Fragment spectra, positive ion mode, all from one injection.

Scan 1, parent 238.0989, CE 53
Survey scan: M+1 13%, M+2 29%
- 89.0391:9 <C7H5+ (loss of C6H12ClNO)>
- 98.9999:4 <C5H4Cl+ (loss of C8H13NO)>
- 115.0548:5 <C9H7+ (loss of C4H10ClNO)>
- 116.0625:8
- 125.0157:100 <C7H6Cl+ chlorobenzyl>
- 128.0625:14 <C10H8+•>
- 129.0705:6 <C10H9+ (loss of C3H8ClNO)>
- 153.0703:4
- 163.0317:5 <C10H8Cl+ (loss of C3H9NO)>
- 179.0628:7
- 220.0899:5
- 238.1001:15 <C13H17ClNO+ (precursor)>
Best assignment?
[M+H]+ of Ketamine (C13H16ClNO); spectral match. c1(C2(NC)CCCCC2=O)ccccc1Cl. (Benzenoids / Benzene and substituted derivatives). RT 29.0 min.

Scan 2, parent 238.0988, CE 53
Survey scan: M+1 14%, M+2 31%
- 72.9374:6
- 89.0388:10 <C7H5+ (loss of C6H12ClNO)>
- 115.0545:6 <C9H7+ (loss of C4H10ClNO)>
- 116.0624:7
- 125.0157:100 <C7H6Cl+ (loss of C6H11NO)>
- 128.0625:11 <C10H8+•>
- 129.0705:7 <C10H9+ (loss of C3H8ClNO)>
- 179.0627:8
- 207.0581:5
- 220.0891:9
- 238.1003:18 <C13H17ClNO+ (precursor)>
What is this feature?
Formula C13H16ClNO, ion [M+H]+. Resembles Ketamine (CNC1(c2ccccc2Cl)CCCCC1=O) but not peak for peak; possibly an isomer. Class: Benzenoids > Benzene and substituted derivatives. RT 28.6 min.

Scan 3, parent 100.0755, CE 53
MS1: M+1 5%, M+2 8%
- 58.0292:8 <C2H4NO+ (loss of C3H6)>
- 59.0327:5
- 60.0449:100 <C2H6NO+ (loss of C3H4)>
Identity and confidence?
Ion formula C5H10NO+; adduct and structure open. RT 29.3 min.

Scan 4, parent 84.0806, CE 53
- 56.0500:100 <C3H6N+ (loss of C2H4)>
- 74.0967:38
- 84.0809:63 <C5H10N+ (precursor)>
Identity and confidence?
Ion formula C5H10N+; adduct and structure open. RT 28.9 min.
Chance of each structure for C5H11NO [M+H-H2O]+: N-Butylformamide, CCCCNC=O 17%; Diethylformamide, CCN(C=O)CC 3%; none of these 80%

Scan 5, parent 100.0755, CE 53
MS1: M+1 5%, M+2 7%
- 58.0292:7 <C2H4NO+ (loss of C3H6)>
- 59.0326:5
- 60.0449:100 <C2H6NO+ (loss of C3H4)>
Identity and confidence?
Ion formula C5H10NO+; adduct and structure open. RT 29.2 min.

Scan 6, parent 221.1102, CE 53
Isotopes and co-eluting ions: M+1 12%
- 71.9905:26 <C2H2NS+ (loss of C10H15N)>
- 73.0109:11 <C3H5S+ (loss of C9H12N2)>
- 90.0376:26 <C3H8NS+ (loss of C9H9N)>
- 98.9495:8
- 120.0811:9 <C8H10N+ (loss of C4H7NS)>
- 137.8913:9
- 164.0537:23 <C9H10NS+ (loss of C3H7N)>
- 221.1112:100 <C12H17N2S+ (precursor)>
Best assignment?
[M+H]+ of C12H16N2S: Xylazine, Cc1cccc(C)c1NC1=NCCCS1, or an isomer much like it. Likely class: Benzene and substituted derivatives. RT 28.7 min.
Chance of each structure for C12H16N2S [M+H]+: Xylazine, Cc1cccc(C)c1NC1=NCCCS1 45%; none of these 55%

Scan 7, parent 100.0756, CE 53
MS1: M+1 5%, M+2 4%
- 58.0293:6 <C2H4NO+ (loss of C3H6)>
- 59.0326:6
- 60.0449:100 <C2H6NO+ (loss of C3H4)>
- 61.0402:6
- 91.9495:5
What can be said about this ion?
Ion formula C5H10NO+; adduct and structure open. RT 28.9 min.

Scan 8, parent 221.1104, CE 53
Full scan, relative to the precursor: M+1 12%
- 71.9904:18 <C2H2NS+ (loss of C10H15N)>
- 73.0109:14 <C3H5S+ (loss of C9H12N2)>
- 90.0376:40 <C3H8NS+ (loss of C9H9N)>
- 95.0491:11
- 105.0700:13 <C8H9+ (loss of C4H8N2S)>
- 164.0527:11 <C9H10NS+ (loss of C3H7N)>
- 221.1119:100 <C12H17N2S+ (precursor)>
Annotation?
[M+H]+ of C12H16N2S: Xylazine, Cc1cccc(C)c1NC1=NCCCS1, or an isomer much like it. Likely class: Benzene and substituted derivatives. RT 29.1 min.
Chance of each structure for C12H16N2S [M+H]+: Xylazine, Cc1cccc(C)c1NC1=NCCCS1 47%; none of these 53%

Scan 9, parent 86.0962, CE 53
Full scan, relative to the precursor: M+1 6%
- 56.0500:42 <C3H6N+ (loss of C2H6)>
- 58.0656:19 <C3H8N+ (loss of C2H4)>
- 65.9623:5
- 71.0733:100
- 72.9031:5
- 86.0967:80 <C5H12N+ (precursor)>
What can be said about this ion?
Ion formula C5H12N+; adduct and structure open. Likely class: Organonitrogen compounds. RT 29.0 min.

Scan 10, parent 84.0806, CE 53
- 56.0499:100 <C3H6N+ (loss of C2H4)>
- 74.0968:33
- 84.0811:98 <C5H10N+ (precursor)>
Best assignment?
Ion formula C5H10N+; adduct and structure open. RT 28.5 min.
Chance of each structure for C5H11NO [M+H-H2O]+: N-Butylformamide, CCCCNC=O 17%; Diethylformamide, CCN(C=O)CC 3%; none of these 80%

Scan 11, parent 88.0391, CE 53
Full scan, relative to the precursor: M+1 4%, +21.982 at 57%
- 70.0293:6 <C3H4NO+ (loss of H2O)>
- 70.0654:18
- 71.0131:100 <C3H3O2+ (loss of NH3)>
- 88.0396:19 <C3H6NO2+ (precursor)>
Annotation?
Ion formula C3H6NO2+; adduct and structure open. RT 28.4 min.

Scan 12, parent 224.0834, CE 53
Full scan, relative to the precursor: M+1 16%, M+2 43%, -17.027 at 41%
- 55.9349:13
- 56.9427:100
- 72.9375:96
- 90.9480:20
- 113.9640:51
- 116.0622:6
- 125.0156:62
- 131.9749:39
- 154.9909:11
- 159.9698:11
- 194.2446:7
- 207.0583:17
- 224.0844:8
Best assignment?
No confident match or formula. RT 28.9 min.

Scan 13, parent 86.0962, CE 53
- 56.0500:42 <C3H6N+ (loss of C2H6)>
- 57.0577:7
- 58.0656:18 <C3H8N+ (loss of C2H4)>
- 71.0732:100
- 86.0968:61 <C5H12N+ (precursor)>
What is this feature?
Ion formula C5H12N+; adduct and structure open. Likely class: Organonitrogen compounds. RT 28.7 min.

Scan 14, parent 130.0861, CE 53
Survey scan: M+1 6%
- 57.0704:55 <C4H9+ (loss of C2H3NO2)>
- 71.0132:42 <C3H3O2+ (loss of C3H9N)>
- 84.0810:100 <C5H10N+ (loss of CH2O2)>
- 85.0405:54
- 130.0873:49 <C6H12NO2+ (precursor)>
Which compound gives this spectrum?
Ion formula C6H12NO2+; adduct and structure open. Likely class: Carboxylic acids and derivatives. RT 28.7 min.
Chance of each structure for C6H11NO2 [M+H]+: 4-Methyl-2-pyroolidine carboxylic acid, CC1CNC(C(=O)O)C1 4%; 1-hydroxy-5,5-dimethylpyrrolidin-3-one, CC1(C)CC(=O)CN1O 3%; Pipecolic acid, O=C(O)C1CCCCN1 3%; none of these 90%

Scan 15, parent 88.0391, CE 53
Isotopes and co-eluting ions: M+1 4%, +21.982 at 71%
- 70.0292:5 <C3H4NO+ (loss of H2O)>
- 70.0655:13
- 71.0131:100 <C3H3O2+ (loss of NH3)>
- 88.0396:23 <C3H6NO2+ (precursor)>
Annotation?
Ion formula C3H6NO2+; adduct and structure open. RT 28.8 min.

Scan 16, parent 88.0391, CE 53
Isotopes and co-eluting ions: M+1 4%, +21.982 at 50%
- 58.0655:4
- 70.0290:5 <C3H4NO+ (loss of H2O)>
- 70.0655:13
- 71.0131:100 <C3H3O2+ (loss of NH3)>
- 88.0396:23 <C3H6NO2+ (precursor)>
Identity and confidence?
Ion formula C3H6NO2+; adduct and structure open. RT 29.2 min.

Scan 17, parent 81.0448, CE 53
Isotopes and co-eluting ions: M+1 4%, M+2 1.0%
- 53.9979:14
- 54.0344:100 <C3H4N+ (loss of HCN)>
- 81.0450:40 <C4H5N2+ (precursor)>
What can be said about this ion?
C4H5N2+; most likely C4H4N2 as [M+H]+. No structure assigned. RT 28.9 min.
Chance of each structure for C4H4N2 [M+H]+: Pyrimidine, c1cncnc1 7%; Pyrazine, c1cnccn1 7%; none of these 86%

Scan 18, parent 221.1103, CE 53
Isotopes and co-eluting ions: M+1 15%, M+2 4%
- 62.0064:8 <CH4NS+ (loss of C11H13N)>
- 71.9904:29 <C2H2NS+ (loss of C10H15N)>
- 73.0111:9 <C3H5S+ (loss of C9H12N2)>
- 83.9207:9
- 90.0374:49 <C3H8NS+ (loss of C9H9N)>
- 103.0550:11 <C8H7+ (loss of C4H10N2S)>
- 105.0704:18 <C8H9+ (loss of C4H8N2S)>
- 221.1116:100 <C12H17N2S+ (precursor)>
Identity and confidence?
[M+H]+ of C12H16N2S. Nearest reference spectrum Xylazine, Cc1cccc(C)c1NC1=NCCCS1; the fit is partial, so an isomer is as likely. Belongs to Benzenoids / Benzene and substituted derivatives. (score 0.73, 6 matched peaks). RT 28.3 min.

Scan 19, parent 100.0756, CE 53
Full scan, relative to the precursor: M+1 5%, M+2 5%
- 58.0292:6 <C2H4NO+ (loss of C3H6)>
- 60.0449:100 <C2H6NO+ (loss of C3H4)>
- 61.0402:5
- 91.9506:5
What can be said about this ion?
Ion formula C5H10NO+; adduct and structure open. RT 28.5 min.

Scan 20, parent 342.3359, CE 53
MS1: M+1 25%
- 57.0704:40 <C4H9+>
- 69.0698:21 <C5H9+>
- 91.9527:16
- 156.8169:19
- 283.2639:100 <C18H35O2+ (loss of C3H9N)>
- 342.3366:89 <C21H44NO2+ (precursor)>
Annotation?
Ion formula C21H44NO2+; adduct and structure open. RT 29.3 min.
Chance of each structure for C21H44NO2 [M]+: hexadecanoylcholine, CCCCCCCCCCCCCCCC(=O)OCC[N+](C)(C)C 35%; none of these 65%

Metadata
Source: Rattus norvegicus
Mass spectrometer: Thermo Q Exactive Orbitrap
Dose: 15 mg/kg/day
Material: serum
Health: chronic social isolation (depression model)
Treatment: fluoxetine
Time: 3 weeks treatment
Run details: chromatography: HILIC; SeQuant ZIC-HILIC (150 x 2.1mm,5um)
Study: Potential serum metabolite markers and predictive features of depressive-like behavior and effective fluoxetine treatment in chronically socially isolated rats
